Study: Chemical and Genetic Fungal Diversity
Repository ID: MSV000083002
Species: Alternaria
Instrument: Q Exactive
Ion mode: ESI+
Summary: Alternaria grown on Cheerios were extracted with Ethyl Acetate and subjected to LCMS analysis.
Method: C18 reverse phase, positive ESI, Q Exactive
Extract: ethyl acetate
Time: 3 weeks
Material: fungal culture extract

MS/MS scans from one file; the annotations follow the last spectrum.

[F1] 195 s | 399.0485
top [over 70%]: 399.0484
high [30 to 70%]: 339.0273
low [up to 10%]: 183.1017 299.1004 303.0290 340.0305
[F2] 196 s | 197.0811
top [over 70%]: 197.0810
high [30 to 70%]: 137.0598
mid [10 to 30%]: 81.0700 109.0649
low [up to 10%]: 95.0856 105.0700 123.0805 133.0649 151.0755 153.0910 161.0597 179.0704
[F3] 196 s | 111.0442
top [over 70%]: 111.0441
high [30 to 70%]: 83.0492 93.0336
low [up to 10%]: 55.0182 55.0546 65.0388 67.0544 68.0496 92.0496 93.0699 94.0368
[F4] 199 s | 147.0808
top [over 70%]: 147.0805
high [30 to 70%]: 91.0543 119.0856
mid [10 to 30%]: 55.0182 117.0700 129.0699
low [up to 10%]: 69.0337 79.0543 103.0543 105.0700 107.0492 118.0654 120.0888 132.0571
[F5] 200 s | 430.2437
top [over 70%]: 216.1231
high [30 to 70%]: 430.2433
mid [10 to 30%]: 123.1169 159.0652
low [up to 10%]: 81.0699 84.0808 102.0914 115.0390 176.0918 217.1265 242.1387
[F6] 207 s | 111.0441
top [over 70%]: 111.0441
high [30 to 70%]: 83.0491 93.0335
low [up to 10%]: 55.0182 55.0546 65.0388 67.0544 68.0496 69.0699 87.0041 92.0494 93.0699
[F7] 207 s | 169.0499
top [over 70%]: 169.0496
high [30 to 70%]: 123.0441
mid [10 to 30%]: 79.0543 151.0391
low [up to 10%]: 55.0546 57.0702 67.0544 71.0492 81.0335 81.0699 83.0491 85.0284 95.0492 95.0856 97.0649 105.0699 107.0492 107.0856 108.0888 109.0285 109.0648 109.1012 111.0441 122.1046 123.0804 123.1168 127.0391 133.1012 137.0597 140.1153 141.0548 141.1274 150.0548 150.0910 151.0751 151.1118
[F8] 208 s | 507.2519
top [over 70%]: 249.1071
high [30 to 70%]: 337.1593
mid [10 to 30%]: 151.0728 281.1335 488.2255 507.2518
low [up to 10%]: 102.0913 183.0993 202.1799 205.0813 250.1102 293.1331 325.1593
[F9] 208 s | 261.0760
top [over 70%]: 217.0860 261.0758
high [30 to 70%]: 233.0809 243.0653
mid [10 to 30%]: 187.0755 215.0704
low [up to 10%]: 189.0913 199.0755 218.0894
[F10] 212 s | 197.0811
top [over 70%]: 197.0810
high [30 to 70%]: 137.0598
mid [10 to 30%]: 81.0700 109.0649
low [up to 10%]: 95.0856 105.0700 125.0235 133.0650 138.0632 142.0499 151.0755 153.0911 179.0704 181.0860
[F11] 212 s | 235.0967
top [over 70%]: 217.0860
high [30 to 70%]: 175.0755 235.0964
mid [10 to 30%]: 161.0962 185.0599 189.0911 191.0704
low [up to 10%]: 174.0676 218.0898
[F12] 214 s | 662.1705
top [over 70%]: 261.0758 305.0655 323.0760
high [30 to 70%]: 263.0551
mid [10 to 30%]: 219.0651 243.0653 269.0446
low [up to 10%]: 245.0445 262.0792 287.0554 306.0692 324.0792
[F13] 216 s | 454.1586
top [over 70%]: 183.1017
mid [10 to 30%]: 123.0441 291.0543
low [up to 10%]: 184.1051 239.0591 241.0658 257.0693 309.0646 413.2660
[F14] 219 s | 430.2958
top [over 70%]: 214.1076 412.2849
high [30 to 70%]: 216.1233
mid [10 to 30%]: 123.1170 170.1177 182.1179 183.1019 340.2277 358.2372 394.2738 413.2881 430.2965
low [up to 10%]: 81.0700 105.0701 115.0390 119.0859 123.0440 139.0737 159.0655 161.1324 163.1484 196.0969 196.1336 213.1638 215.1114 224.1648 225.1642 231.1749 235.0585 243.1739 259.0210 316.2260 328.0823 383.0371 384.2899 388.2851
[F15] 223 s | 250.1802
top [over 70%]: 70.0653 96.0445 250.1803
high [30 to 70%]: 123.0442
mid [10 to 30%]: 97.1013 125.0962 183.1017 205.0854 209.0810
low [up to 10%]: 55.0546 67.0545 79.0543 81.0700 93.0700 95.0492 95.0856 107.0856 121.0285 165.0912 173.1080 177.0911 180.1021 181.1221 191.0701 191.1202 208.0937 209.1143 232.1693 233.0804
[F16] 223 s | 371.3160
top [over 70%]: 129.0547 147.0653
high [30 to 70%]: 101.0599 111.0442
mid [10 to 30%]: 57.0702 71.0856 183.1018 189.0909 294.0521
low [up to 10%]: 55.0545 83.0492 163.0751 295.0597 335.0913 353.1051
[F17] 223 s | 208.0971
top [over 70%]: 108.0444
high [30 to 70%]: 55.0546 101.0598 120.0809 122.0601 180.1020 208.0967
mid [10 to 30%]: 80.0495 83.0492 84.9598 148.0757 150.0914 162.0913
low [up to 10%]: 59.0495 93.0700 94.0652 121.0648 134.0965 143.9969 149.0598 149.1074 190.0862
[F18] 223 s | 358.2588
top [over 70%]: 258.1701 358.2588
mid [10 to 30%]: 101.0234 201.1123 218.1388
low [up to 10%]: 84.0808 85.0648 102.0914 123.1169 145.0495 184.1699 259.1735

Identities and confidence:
F1 (399.0485): No annotation.
F2 (197.0811): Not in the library, but it fragments like Terrein (CCCC1CC(=O)C(=O)C1=O) offset by +42.0106 = +C2H2O. Ion C10H13O4+, neutral C10H12O4. Probably an acetyl group added; the site is not known. The link is tentative.
Peak assignments: 81.0700 C6H9+ | 109.0649 C7H9O+ (C3H4O3 lost) | 123.0805 C8H11O+ (C2H2O3 lost) | 133.0649 C9H9O+ (CH2O2 + H2O lost) | 137.0598 C8H9O2+ (C2H4O2 lost) | 151.0755 C9H11O2+ (CH2O2 lost) | 161.0597 C10H9O2+ (2 H2O lost) | 179.0704 C10H11O3+ (H2O lost) | 197.0810 C10H13O4+ precursor
F3 (111.0442): Composition C6H7O2+; not identified further.
Peak assignments: 55.0182 C3H3O+ (C3H4O lost) | 55.0546 C4H7+ (C2O2 lost) | 65.0388 C5H5+ (CH2O2 lost) | 67.0544 C5H7+ (CO2 lost) | 83.0492 C5H7O+ (CO lost) | 93.0336 C6H5O+ (H2O lost) | 111.0441 C6H7O2+ precursor
F4 (147.0808): Composition C10H11O+; not identified further.
Peak assignments: 55.0182 C3H3O+ (C7H8 lost) | 69.0337 C4H5O+ (C6H6 lost) | 79.0543 C6H7+ (C4H4O lost) | 91.0543 C7H7+ (C3H4O lost) | 103.0543 C8H7+ (C2H4O lost) | 105.0700 C8H9+ (C2H2O lost) | 107.0492 C7H7O+ (C3H4 lost) | 117.0700 C9H9+ (CH2O lost) | 119.0856 C9H11+ (CO lost) | 129.0699 C10H9+ (H2O lost) | 147.0805 C10H11O+ precursor
F5 (430.2437): Composition C21H36NO8+; not identified further.
Peak assignments: 81.0699 C6H9+ | 84.0808 C5H10N+ | 102.0914 C5H12NO+ | 115.0390 C5H7O3+ | 123.1169 C9H15+ | 159.0652 C7H11O4+ | 176.0918 C7H14NO4+ | 216.1231 C10H18NO4+ | 242.1387 C12H20NO4+ | 430.2433 C21H36NO8+ precursor
F6 (111.0441): C6H7O2+; most likely C6H6O2 as [M+H]+. No structure assigned.
Peak assignments: 55.0182 C3H3O+ (C3H4O lost) | 55.0546 C4H7+ (C2O2 lost) | 65.0388 C5H5+ (CH2O2 lost) | 67.0544 C5H7+ (CO2 lost) | 83.0491 C5H7O+ (CO lost) | 93.0335 C6H5O+ (H2O lost) | 111.0441 C6H7O2+ precursor
F7 (169.0499): Composition C8H9O4+; not identified further.
Peak assignments: 55.0546 C4H7+ | 67.0544 C5H7+ | 71.0492 C4H7O+ (C4H2O3 lost) | 79.0543 C6H7+ (C2H2O4 lost) | 81.0335 C5H5O+ (C3H4O3 lost) | 81.0699 C6H9+ (C2O4 lost) | 83.0491 C5H7O+ (C3H2O3 lost) | 85.0284 C4H5O2+ (C4H4O2 lost) | 95.0492 C6H7O+ (C2H2O3 lost) | 97.0649 C6H9O+ (C2O3 lost) | 107.0492 C7H7O+ (CH2O3 lost) | 109.0285 C6H5O2+ (C2H4O2 lost) | 111.0441 C6H7O2+ (C2H2O2 lost) | 123.0441 C7H7O2+ (CH2O2 lost) | 127.0391 C6H7O3+ (C2H2O lost) | 141.0548 C7H9O3+ (CO lost) | 151.0391 C8H7O3+ (H2O lost) | 169.0496 C8H9O4+ precursor
F8 (507.2519): Not annotated.
F9 (261.0760): Composition C14H13O5+; not identified further.
Peak assignments: 187.0755 C12H11O2+ (C2H2O3 lost) | 189.0913 C12H13O2+ (C2O3 lost) | 199.0755 C13H11O2+ (CH2O3 lost) | 215.0704 C13H11O3+ (CH2O2 lost) | 217.0860 C13H13O3+ (CO2 lost) | 233.0809 C13H13O4+ (CO lost) | 243.0653 C14H11O4+ (H2O lost) | 261.0758 C14H13O5+ precursor
F10 (197.0811): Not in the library, but it fragments like Terrein (CCCC1CC(=O)C(=O)C1=O) offset by +42.0106 = +C2H2O. So [M+H]+ of C10H12O4. Suggests an acetyl group added. Treat the relationship as a lead only.
Peak assignments: 81.0700 C6H9+ | 109.0649 C7H9O+ (C3H4O3 lost) | 133.0650 C9H9O+ (CH2O2 + H2O lost) | 137.0598 C8H9O2+ (C2H4O2 lost) | 151.0755 C9H11O2+ (CH2O2 lost) | 179.0704 C10H11O3+ (H2O lost) | 197.0810 C10H13O4+ precursor
F11 (235.0967): C13H15O4+; most likely C13H14O4 as [M+H]+. No structure assigned.
Peak assignments: 161.0962 C11H13O+ (C2H2O3 lost) | 175.0755 C11H11O2+ (C2H4O2 lost) | 185.0599 C12H9O2+ (CH6O2 lost) | 189.0911 C12H13O2+ (CH2O2 lost) | 191.0704 C11H11O3+ (C2H4O lost) | 217.0860 C13H13O3+ (H2O lost) | 235.0964 C13H15O4+ precursor
F12 (662.1705): No annotation.
F13 (454.1586): No confident match or formula.
F14 (430.2958): [M+H]+ of C26H39NO4; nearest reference CCC(C)c1c(O)c(C(=O)C2C3C(C)CC(C)CC3C=CC2C2(C)OC2C)c(O)n1C, or a close isomer.
Peak assignments: 81.0700 C6H9+ | 105.0701 C8H9+ | 119.0859 C9H11+ | 161.1324 C12H17+ | 163.1484 C12H19+ | 170.1177 C9H16NO2+ | 182.1179 C10H16NO2+ | 196.0969 C10H14NO3+ | 196.1336 C11H18NO2+ | 213.1638 C16H21+ | 214.1076 C10H16NO4+ | 224.1648 C13H22NO2+ | 225.1642 C17H21+ | 231.1749 C16H23O+ | 243.1739 C17H23O+ | 340.2277 C22H30NO2+ (C4H10O2 lost) | 358.2372 C22H32NO3+ (C4H8O lost) | 384.2899 C25H38NO2+ (CH2O2 lost) | 388.2851 C24H38NO3+ (C2H2O lost) | 394.2738 C26H36NO2+ (2 H2O lost) | 412.2849 C26H38NO3+ (H2O lost) | 430.2965 C26H40NO4+ precursor
F15 (250.1802): C15H24NO2+; most likely C15H23NO2 as [M+H]+. No structure assigned.
Candidates for C15H23NO2 [M+H]+, with the chance of each: 1-(2,3-dihydro-1H-pyrrol-1-yl)-2-methyldec-8-ene-1,3-dione, CC=CCCCCC(=O)C(C)C(=O)N1C=CCC1 (0.51) | not listed (0.49)
Peak assignments: 55.0546 C4H7+ | 67.0545 C5H7+ | 70.0653 C4H8N+ | 79.0543 C6H7+ | 81.0700 C6H9+ | 93.0700 C7H9+ | 95.0492 C6H7O+ | 95.0856 C7H11+ | 96.0445 C5H6NO+ | 97.1013 C7H13+ | 107.0856 C8H11+ | 121.0285 C7H5O2+ | 123.0442 C7H7O2+ | 125.0962 C8H13O+ | 165.0912 C10H13O2+ (C5H11N lost) | 177.0911 C11H13O2+ (C4H11N lost) | 180.1021 C10H14NO2+ (C5H10 lost) | 181.1221 C11H17O2+ (C4H7N lost) | 232.1693 C15H22NO+ (H2O lost) | 250.1803 C15H24NO2+ precursor
F16 (371.3160): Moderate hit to Di(2-ethylhexyl) adipate, CCCCC(CC)COC(=O)CCCCC(=O)OCC(CC)CCCC; C22H42O4 as [M+H]+. The formula is firmer than the structure.
Peak assignments: 55.0545 C4H7+ | 57.0702 C4H9+ | 71.0856 C5H11+ | 101.0599 C5H9O2+ | 111.0442 C6H7O2+ | 129.0547 C6H9O3+ | 147.0653 C6H11O4+
F17 (208.0971): Composition C11H14NO3+; not identified further.
Candidates, with the chance of each: 5-[2-formyl-5-(hydroxymethyl)pyrrol-1-yl]pentanoic acid, O=Cc1ccc(CO)n1CCCCC(=O)O as [M+H-H2O]+ (in silico) (0.06) | CC(C)C1C(=O)OCc2ccc(C=O)n21 as [M+H]+ (0.06) | CC(CC(=O)O)Cn1c(C=O)ccc1CO as [M+H-H2O]+ (in silico) (0.03) | not listed (0.85)
Peak assignments: 55.0546 C4H7+ | 59.0495 C3H7O+ | 80.0495 C5H6N+ | 83.0492 C5H7O+ | 93.0700 C7H9+ | 94.0652 C6H8N+ | 101.0598 C5H9O2+ | 108.0444 C6H6NO+ | 120.0809 C8H10N+ (C3H4O3 lost) | 121.0648 C8H9O+ (C3H5NO2 lost) | 122.0601 C7H8NO+ (C4H6O2 lost) | 134.0965 C9H12N+ (C2H2O3 lost) | 148.0757 C9H10NO+ (C2H4O2 lost) | 149.0598 C9H9O2+ (C2H5NO lost) | 150.0914 C9H12NO+ (C2H2O2 lost) | 162.0913 C10H12NO+ (CH2O2 lost) | 180.1020 C10H14NO2+ (CO lost) | 190.0862 C11H12NO2+ (H2O lost) | 208.0967 C11H14NO3+ precursor
F18 (358.2588): C19H36NO5+; most likely C19H35NO5 as [M+H]+. No structure assigned.
Candidates for C19H35NO5 [M+H]+, with the chance of each: CCCCOC(=O)CCC(=O)OCCN1C(C)(C)CC(O)CC1(C)C (in silico) (0.20) | CC(C)COC(=O)CCC(=O)OCCN1C(C)(C)CC(O)CC1(C)C (in silico) (0.03) | not listed (0.77)
Peak assignments: 84.0808 C5H10N+ | 85.0648 C5H9O+ | 101.0234 C4H5O3+ | 102.0914 C5H12NO+ | 123.1169 C9H15+ | 145.0495 C6H9O4+ | 184.1699 C11H22NO+ | 201.1123 C10H17O4+ | 218.1388 C10H20NO4+ | 258.1701 C13H24NO4+ | 358.2588 C19H36NO5+ precursor
